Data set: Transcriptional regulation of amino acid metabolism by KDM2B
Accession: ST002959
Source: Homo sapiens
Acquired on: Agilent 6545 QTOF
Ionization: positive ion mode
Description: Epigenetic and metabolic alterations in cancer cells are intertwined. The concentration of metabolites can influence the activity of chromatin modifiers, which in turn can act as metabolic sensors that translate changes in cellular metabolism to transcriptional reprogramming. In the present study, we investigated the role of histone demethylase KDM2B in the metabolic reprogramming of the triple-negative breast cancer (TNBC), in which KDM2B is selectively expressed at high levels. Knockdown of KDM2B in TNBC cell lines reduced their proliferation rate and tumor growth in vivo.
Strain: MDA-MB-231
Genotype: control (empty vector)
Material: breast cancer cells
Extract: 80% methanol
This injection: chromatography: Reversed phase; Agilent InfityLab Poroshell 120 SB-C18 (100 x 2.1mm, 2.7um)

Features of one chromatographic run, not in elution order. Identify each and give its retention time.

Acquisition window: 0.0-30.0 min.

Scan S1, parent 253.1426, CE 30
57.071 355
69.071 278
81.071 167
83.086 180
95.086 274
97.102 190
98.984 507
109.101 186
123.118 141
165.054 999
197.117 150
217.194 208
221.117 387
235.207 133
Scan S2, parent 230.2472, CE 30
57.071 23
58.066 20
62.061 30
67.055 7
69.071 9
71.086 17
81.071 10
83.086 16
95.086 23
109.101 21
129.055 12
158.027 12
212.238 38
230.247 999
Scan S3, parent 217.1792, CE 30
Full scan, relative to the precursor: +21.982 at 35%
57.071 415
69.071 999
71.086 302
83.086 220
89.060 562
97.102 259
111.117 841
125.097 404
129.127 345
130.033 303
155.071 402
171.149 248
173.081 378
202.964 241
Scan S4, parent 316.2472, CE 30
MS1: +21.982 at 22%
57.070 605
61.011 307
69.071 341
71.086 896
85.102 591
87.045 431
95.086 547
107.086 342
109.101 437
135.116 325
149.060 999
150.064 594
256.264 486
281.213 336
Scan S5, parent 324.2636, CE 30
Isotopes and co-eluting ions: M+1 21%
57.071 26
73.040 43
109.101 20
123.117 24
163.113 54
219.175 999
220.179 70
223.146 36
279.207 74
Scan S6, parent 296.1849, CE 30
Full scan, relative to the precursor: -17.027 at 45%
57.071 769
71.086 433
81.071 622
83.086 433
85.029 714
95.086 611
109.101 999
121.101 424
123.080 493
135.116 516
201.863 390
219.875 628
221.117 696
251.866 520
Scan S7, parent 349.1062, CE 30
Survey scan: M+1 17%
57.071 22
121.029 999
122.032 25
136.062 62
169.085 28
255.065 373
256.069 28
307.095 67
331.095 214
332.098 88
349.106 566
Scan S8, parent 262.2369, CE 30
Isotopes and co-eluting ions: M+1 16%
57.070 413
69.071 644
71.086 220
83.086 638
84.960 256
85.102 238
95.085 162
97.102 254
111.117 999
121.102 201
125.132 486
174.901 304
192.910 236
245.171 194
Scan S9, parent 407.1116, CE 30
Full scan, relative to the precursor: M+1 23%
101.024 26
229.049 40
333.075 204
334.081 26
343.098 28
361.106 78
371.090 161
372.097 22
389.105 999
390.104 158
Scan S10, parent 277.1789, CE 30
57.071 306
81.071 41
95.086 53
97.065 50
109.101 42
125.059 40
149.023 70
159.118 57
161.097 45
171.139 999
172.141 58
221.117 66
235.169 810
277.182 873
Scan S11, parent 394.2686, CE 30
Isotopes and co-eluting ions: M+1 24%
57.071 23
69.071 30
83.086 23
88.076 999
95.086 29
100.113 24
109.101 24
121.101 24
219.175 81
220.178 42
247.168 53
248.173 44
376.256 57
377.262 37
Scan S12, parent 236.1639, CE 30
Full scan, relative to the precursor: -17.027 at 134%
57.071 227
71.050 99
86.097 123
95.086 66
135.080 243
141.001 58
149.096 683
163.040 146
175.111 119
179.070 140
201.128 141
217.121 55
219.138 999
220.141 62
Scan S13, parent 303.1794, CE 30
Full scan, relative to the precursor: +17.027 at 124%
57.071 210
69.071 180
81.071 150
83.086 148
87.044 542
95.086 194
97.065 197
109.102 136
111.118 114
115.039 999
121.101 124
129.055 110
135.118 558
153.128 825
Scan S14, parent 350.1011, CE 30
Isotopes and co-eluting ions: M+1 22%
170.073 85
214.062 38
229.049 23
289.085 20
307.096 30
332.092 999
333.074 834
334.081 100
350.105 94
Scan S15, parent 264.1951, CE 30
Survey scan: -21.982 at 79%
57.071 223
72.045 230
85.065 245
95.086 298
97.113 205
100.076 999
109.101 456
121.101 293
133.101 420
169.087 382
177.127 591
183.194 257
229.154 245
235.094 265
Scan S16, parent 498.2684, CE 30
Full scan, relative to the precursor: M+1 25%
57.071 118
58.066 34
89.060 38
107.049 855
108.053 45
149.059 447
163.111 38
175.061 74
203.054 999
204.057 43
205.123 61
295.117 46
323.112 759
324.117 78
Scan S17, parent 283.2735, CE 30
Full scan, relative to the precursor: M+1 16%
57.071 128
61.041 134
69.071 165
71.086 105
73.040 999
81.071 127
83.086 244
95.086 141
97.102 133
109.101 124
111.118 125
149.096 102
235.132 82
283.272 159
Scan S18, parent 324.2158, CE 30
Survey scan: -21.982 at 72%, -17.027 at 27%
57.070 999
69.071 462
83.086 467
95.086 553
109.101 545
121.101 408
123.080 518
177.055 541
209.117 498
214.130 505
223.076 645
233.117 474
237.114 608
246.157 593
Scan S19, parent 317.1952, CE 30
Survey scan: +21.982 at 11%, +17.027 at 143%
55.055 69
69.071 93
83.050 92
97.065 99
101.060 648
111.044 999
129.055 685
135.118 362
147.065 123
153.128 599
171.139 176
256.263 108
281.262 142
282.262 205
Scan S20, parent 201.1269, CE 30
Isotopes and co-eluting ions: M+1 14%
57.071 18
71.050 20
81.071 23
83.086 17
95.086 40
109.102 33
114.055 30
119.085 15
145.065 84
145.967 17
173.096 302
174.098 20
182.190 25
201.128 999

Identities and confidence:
S1 (253.1426): Likely formula C14H20O4 ([M+H]+, ion C14H21O4+). Elutes at 14.9 min.
Peak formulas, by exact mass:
221.117: C13H17O3+ (loss of CH4O)
197.117: C11H17O3+ (loss of C3H4O)
165.054: C9H9O3+ (loss of C5H12O)
123.118: C9H15+ (loss of C5H6O4)
109.101: C8H13+ (loss of C6H8O4)
97.102: C7H13+ (loss of C7H8O4)
95.086: C7H11+ (loss of C7H10O4)
83.086: C6H11+ (loss of C8H10O4)
81.071: C6H9+ (loss of C8H12O4)
69.071: C5H9+ (loss of C9H12O4)
57.071: C4H9+ (loss of C10H12O4)
S2 (230.2472): Ion formula C14H32NO+; adduct and structure open. Elutes at 13.9 min.
Peak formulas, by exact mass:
230.247: precursor
212.238: C14H30N+ (loss of H2O)
109.101: C8H13+ (loss of C6H19NO)
95.086: C7H11+ (loss of C7H21NO)
83.086: C6H11+ (loss of C8H21NO)
81.071: C6H9+ (loss of C8H23NO)
71.086: C5H11+ (loss of C9H21NO)
69.071: C5H9+ (loss of C9H23NO)
67.055: C5H7+ (loss of C9H25NO)
62.061: C2H8NO+ (loss of C12H24)
58.066: C3H8N+ (loss of C11H24O)
57.071: C4H9+ (loss of C10H23NO)
S3 (217.1792): Likely formula C12H24O3 ([M+H]+, ion C12H25O3+). Elutes at 14.2 min.
Peak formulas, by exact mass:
129.127: C8H17O+ (loss of C4H8O2)
111.117: C8H15+ (loss of C4H10O3)
97.102: C7H13+ (loss of C5H12O3)
83.086: C6H11+ (loss of C6H14O3)
71.086: C5H11+ (loss of C7H14O3)
69.071: C5H9+ (loss of C7H16O3)
57.071: C4H9+ (loss of C8H16O3)
S4 (316.2472): Ion formula C17H34NO4+; adduct and structure open. Elutes at 14.1 min.
Peak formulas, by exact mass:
281.213: C17H29O3+ (loss of H2O + NH3)
149.060: C9H9O2+ (loss of C8H25NO2)
109.101: C8H13+
107.086: C8H11+
95.086: C7H11+
87.045: C4H7O2+
85.102: C6H13+
71.086: C5H11+
69.071: C5H9+
57.070: C4H9+
S5 (324.2636): Tentative composition C18H34N3O2+. Elutes at 15.2 min.
Peak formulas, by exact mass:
279.207: C16H27N2O2+ (loss of C2H7N)
219.175: C15H23O+ (loss of C3H11N3O)
163.113: C11H15O+ (loss of C7H19N3O)
73.040: C2H5N2O+
S6 (296.1849): Ion formula C16H26NO4+; adduct and structure open. Elutes at 14.2 min.
Peak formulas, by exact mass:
221.117: C13H17O3+ (loss of C3H9NO)
123.080: C8H11O+ (loss of C8H15NO3)
121.101: C9H13+ (loss of C7H13NO4)
109.101: C8H13+ (loss of C8H13NO4)
95.086: C7H11+
85.029: C4H5O2+
83.086: C6H11+
81.071: C6H9+
71.086: C5H11+
57.071: C4H9+
S7 (349.1062): Likely formula C21H16O5 ([M+H]+, ion C21H17O5+). Elutes at 13.7 min.
Peak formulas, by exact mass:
349.106: precursor
255.065: C15H11O4+ (loss of C6H6O)
121.029: C7H5O2+
S8 (262.2369): Likely formula C14H28O3 ([M+NH4]+, ion C14H32NO3+). Elutes at 14.9 min.
Peak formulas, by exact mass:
125.132: C9H17+ (loss of C5H15NO3)
121.102: C9H13+ (loss of C5H19NO3)
111.117: C8H15+ (loss of C6H17NO3)
97.102: C7H13+ (loss of C7H19NO3)
95.085: C7H11+ (loss of C7H21NO3)
85.102: C6H13+ (loss of C8H19NO3)
83.086: C6H11+ (loss of C8H21NO3)
71.086: C5H11+ (loss of C9H21NO3)
69.071: C5H9+ (loss of C9H23NO3)
57.070: C4H9+
S9 (407.1116): Likely formula C23H18O7 ([M+H]+, ion C23H19O7+). Likely class: Benzene and substituted derivatives. Elutes at 14.2 min.
Peak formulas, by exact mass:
389.105: C23H17O6+ (loss of H2O)
Structure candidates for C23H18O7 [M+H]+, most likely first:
O=C(O)CCC(=O)c1ccc(Oc2ccc(Oc3ccc(C(=O)O)cc3)cc2)cc1 (in silico), p=0.19
none of these, p=0.81
S10 (277.1789): Ion formula C17H25O3+; adduct and structure open. Elutes at 13.7 min.
Peak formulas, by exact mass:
277.182: precursor
235.169: C15H23O2+ (loss of C2H2O)
221.117: C13H17O3+ (loss of C4H8)
171.139: C10H19O2+ (loss of C7H6O)
161.097: C11H13O+ (loss of C6H12O2)
159.118: C12H15+ (loss of C5H10O3)
149.023: C8H5O3+ (loss of C9H20)
109.101: C8H13+ (loss of C9H12O3)
97.065: C6H9O+ (loss of C11H16O2)
95.086: C7H11+ (loss of C10H14O3)
81.071: C6H9+ (loss of C11H16O3)
57.071: C4H9+
Structure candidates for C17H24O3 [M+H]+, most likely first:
(2,6-ditert-butyl-4-formylphenyl) acetate, CC(=O)Oc1c(C(C)(C)C)cc(C=O)cc1C(C)(C)C, p=0.30
3,5-Di-tert-butyl-4-hydroxycinnamic acid, (E)-, CC(C)(C)c1cc(C=CC(=O)O)cc(C(C)(C)C)c1O, p=0.04
(2,4-ditert-butyl-6-formylphenyl) acetate, CC(=O)Oc1c(C=O)cc(C(C)(C)C)cc1C(C)(C)C, p=0.03
1-(3,5-ditert-butyl-4-hydroxyphenyl)propane-1,2-dione, CC(=O)C(=O)c1cc(C(C)(C)C)c(O)c(C(C)(C)C)c1, p=0.03
none of these, p=0.60
S11 (394.2686): Tentative composition C21H36N3O4+. Elutes at 15.7 min.
Peak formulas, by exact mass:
219.175: C15H23O+ (loss of C6H13N3O3)
88.076: C4H10NO+
S12 (236.1639): Likely formula C14H18O2 ([M+NH4]+, ion C14H22NO2+). Elutes at 13.5 min.
Peak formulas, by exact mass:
219.138: C14H19O2+ (loss of NH3)
201.128: C14H17O+ (loss of H2O + NH3)
175.111: C12H15O+ (loss of C2H7NO)
149.096: C10H13O+ (loss of C4H9NO)
135.080: C9H11O+ (loss of C5H11NO)
95.086: C7H11+ (loss of C7H11NO2)
71.050: C4H7O+ (loss of C10H15NO)
57.071: C4H9+ (loss of C10H13NO2)
S13 (303.1794): Likely formula C15H26O6 ([M+H]+, ion C15H27O6+). Elutes at 13.4 min.
Peak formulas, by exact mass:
153.128: C10H17O+ (loss of C5H10O5)
135.118: C10H15+ (loss of C5H12O6)
129.055: C6H9O3+ (loss of C9H18O3)
121.101: C9H13+ (loss of C6H14O6)
115.039: C5H7O3+ (loss of C10H20O3)
111.118: C8H15+ (loss of C7H12O6)
109.102: C8H13+ (loss of C7H14O6)
97.065: C6H9O+
95.086: C7H11+
87.044: C4H7O2+
83.086: C6H11+
81.071: C6H9+
69.071: C5H9+
57.071: C4H9+
S14 (350.1011): Likely formula C20H15NO5 ([M+H]+, ion C20H16NO5+). Elutes at 13.3 min.
Peak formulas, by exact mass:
350.105: precursor
332.092: C20H14NO4+ (loss of H2O)
Structure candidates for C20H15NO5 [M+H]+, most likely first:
NC(=O)c1ccc(Oc2ccc(Oc3ccc(C(=O)O)cc3)cc2)cc1 (in silico), p=0.15
none of these, p=0.85
S15 (264.1951): Ion formula C16H26NO2+; adduct and structure open. Elutes at 13.6 min.
Peak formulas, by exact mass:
133.101: C10H13+ (loss of C6H13NO2)
121.101: C9H13+ (loss of C7H13NO2)
109.101: C8H13+ (loss of C8H13NO2)
100.076: C5H10NO+ (loss of C11H16O)
95.086: C7H11+ (loss of C9H15NO2)
85.065: C5H9O+ (loss of C11H17NO)
72.045: C3H6NO+ (loss of C13H20O)
57.071: C4H9+
Structure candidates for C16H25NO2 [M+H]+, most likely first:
Cyclexanone, O=C1CCCC1(CCN1CCOCC1)C1=CCCC1, p=0.11
none of these, p=0.89
S16 (498.2684): Ion C24H35F3N5O3+; neutral C24H34F3N5O3, RDBE 9; structure open. Elutes at 15.4 min.
Peak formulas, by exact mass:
323.112: C15H14F3N4O+ (loss of C9H21NO2)
295.117: C14H14F3N4+
205.123: C13H17O2+
203.054: C7H6F3N4+
149.059: C9H9O2+
107.049: C7H7O+
57.071: C4H9+
S17 (283.2735): Likely formula C17H34N2O ([M+H]+, ion C17H35N2O+). Elutes at 14.3 min.
Peak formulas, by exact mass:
283.272: precursor
111.118: C8H15+ (loss of C9H20N2O)
109.101: C8H13+ (loss of C9H22N2O)
97.102: C7H13+ (loss of C10H22N2O)
95.086: C7H11+ (loss of C10H24N2O)
83.086: C6H11+
81.071: C6H9+
73.040: C2H5N2O+
71.086: C5H11+
69.071: C5H9+
57.071: C4H9+
Structure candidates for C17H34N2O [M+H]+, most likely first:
[(Z)-hexadec-7-enyl]urea, CCCCCCCCC=CCCCCCCNC(N)=O, p=0.46
none of these, p=0.54
S18 (324.2158): Ion formula C18H30NO4+; adduct and structure open. Elutes at 14.9 min.
Peak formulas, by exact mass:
237.114: C13H17O4+ (loss of C5H13N)
209.117: C12H17O3+ (loss of C6H13NO)
177.055: C10H9O3+ (loss of C8H21NO)
123.080: C8H11O+
121.101: C9H13+
109.101: C8H13+
95.086: C7H11+
83.086: C6H11+
69.071: C5H9+
57.070: C4H9+
S19 (317.1952): Likely formula C16H28O6 ([M+H]+, ion C16H29O6+). Elutes at 13.8 min.
Peak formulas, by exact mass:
171.139: C10H19O2+ (loss of C6H10O4)
153.128: C10H17O+ (loss of C6H12O5)
147.065: C6H11O4+ (loss of C10H18O2)
135.118: C10H15+ (loss of C6H14O6)
129.055: C6H9O3+ (loss of C10H20O3)
111.044: C6H7O2+
101.060: C5H9O2+
97.065: C6H9O+
83.050: C5H7O+
69.071: C5H9+
55.055: C4H7+
S20 (201.1269): Tentative composition C14H17O+. Elutes at 13.8 min.
Peak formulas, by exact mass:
201.128: precursor
173.096: C12H13O+ (loss of C2H4)
145.065: C10H9O+ (loss of C4H8)
119.085: C9H11+ (loss of C5H6O)
109.102: C8H13+ (loss of C6H4O)
95.086: C7H11+ (loss of C7H6O)
83.086: C6H11+ (loss of C8H6O)
81.071: C6H9+ (loss of C8H8O)
71.050: C4H7O+ (loss of C10H10)
57.071: C4H9+ (loss of C10H8O)
